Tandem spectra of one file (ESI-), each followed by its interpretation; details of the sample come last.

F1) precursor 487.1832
strong (>30%): 59.0139 [C2H3O2-] 71.0138 [C3H3O2-] 89.0245 [C3H5O3-] 96.9600 116.9287 125.0245 [C6H5O3-] 135.0453 [C8H7O2-] 151.0039 293.0885 [C11H17O9- loss of C11H14O3]
medium (5-30%): 121.0295 [C7H5O2-] 133.0662 [C9H9O-] 163.0404 [C9H7O3-] 191.0572 [C7H11O6-] 233.0676 [C9H13O7-]
Annotation?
C22H31O12-; most likely C22H32O12 as [M-H]-. No structure assigned. (p = 0.79). Collision energy 27.5.

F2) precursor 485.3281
strong (>30%): 455.3177 [C29H43O4- loss of CH2O] 485.3291 [C30H45O5- precursor]
weak (<5%): 437.3099
What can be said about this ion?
The ion is C30H45O5-. (p = 1.00). Collision energy 27.5.

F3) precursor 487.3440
strong (>30%): 487.3438 [C30H47O5- precursor]
medium (5-30%): 441.3381 [C29H45O3- loss of CH2O2]
weak (<5%): 59.0139 92.1083 397.3102 [C27H41O2- loss of C3H6O3] 407.3318 [C29H43O- loss of CH4O4] 413.3447 443.3549 451.3211 [C30H43O3- loss of 2 H2O] 469.3317 [C30H45O4- loss of H2O]
Identity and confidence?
The ion is C30H47O5-. (p = 1.00). Collision energy 27.5.

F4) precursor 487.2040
strong (>30%): 59.0139 [C2H3O2-] 101.0608 [C5H9O2-] 115.0766 [C6H11O2-] 427.1826 [C17H31O12- loss of C2H4O2]
medium (5-30%): 71.0138 [C3H3O2-] 73.0295 [C3H5O2-] 85.0296 [C4H5O2-] 89.0244 [C3H5O3-] 101.0245 [C4H5O3-] 113.0246 [C5H5O3-] 143.0713 [C7H11O3-] 181.0722 [C6H13O6-] 227.0723 [C14H11O3-] 325.1148 [C12H21O10- loss of C7H14O4]
Identity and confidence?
C19H35O14-; most likely C17H32O12 as [M+CH3COO]-. No structure assigned. (p = 0.95). Collision energy 27.5.

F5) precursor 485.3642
strong (>30%): 451.3231 [C30H43O3- loss of CH6O] 453.3382 [C30H45O3- loss of CH4O]
medium (5-30%): 97.0658 [C6H9O-] 391.3022 [C28H39O- loss of C3H10O3] 405.3167 [C29H41O- loss of C2H8O3] 407.3323 [C29H43O- loss of C2H6O3] 441.3388 [C29H45O3- loss of C2H4O] 471.3488 [C30H47O4- loss of CH2] 485.3663 [C31H49O4- precursor]
weak (<5%): 71.0505 389.2870 [C28H37O- loss of C3H12O3] 439.3241
Annotation?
C31H49O4-; most likely C31H50O4 as [M-H]-. No structure assigned. Likely class: Prenol lipids. (p = 0.99). Collision energy 27.5.

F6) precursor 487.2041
strong (>30%): 59.0139 [C2H3O2-] 71.0138 [C3H3O2-] 101.0245 [C4H5O3-] 101.0609 [C5H9O2-] 115.0766 [C6H11O2-] 325.1146 [C12H21O10- loss of C7H14O4] 427.1830 [C17H31O12- loss of C2H4O2]
medium (5-30%): 85.0296 [C4H5O2-] 89.0245 [C3H5O3-] 113.0246 [C5H5O3-] 119.0503 [C8H7O-] 143.0714 [C7H11O3-] 163.0615 [C6H11O5-] 181.0722 [C6H13O6-]
Best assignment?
C19H35O14-; most likely C17H32O12 as [M+CH3COO]-. No structure assigned. (p = 0.95). Collision energy 27.5.

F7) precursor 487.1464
strong (>30%): 119.0503 [C8H7O-] 163.0402 [C9H7O3-]
medium (5-30%): 96.9600 325.0937 [C15H17O8- loss of C6H10O5]
weak (<5%): 59.0139 [C2H3O2-] 71.0140 115.0038 117.0347 133.0139 [C4H5O5-] 145.0298 [C9H5O2-] 191.0563 [C7H11O6-] 289.0708
Best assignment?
C21H27O13-; most likely C21H28O13 as [M-H]-. No structure assigned. Likely class: Organooxygen compounds. (p = 0.98). Collision energy 27.5.

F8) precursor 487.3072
strong (>30%): 457.2961 [C28H41O5- loss of CH2O] 469.2957 [C29H41O5- loss of H2O] 487.3099 [C29H43O6- precursor]
medium (5-30%): 59.0139 [C2H3O2-] 61.9884 409.2742 [C27H37O3- loss of C2H6O3] 423.2961 425.2711 [C27H37O4- loss of C2H6O2] 439.2836 451.2879
weak (<5%): 92.1017 407.3338 425.3427 441.3041
What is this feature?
The ion is C29H43O6-. (p = 0.97). Collision energy 27.5.

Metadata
Study organism: Prunus persica
MS platform: Q Exactive
Project: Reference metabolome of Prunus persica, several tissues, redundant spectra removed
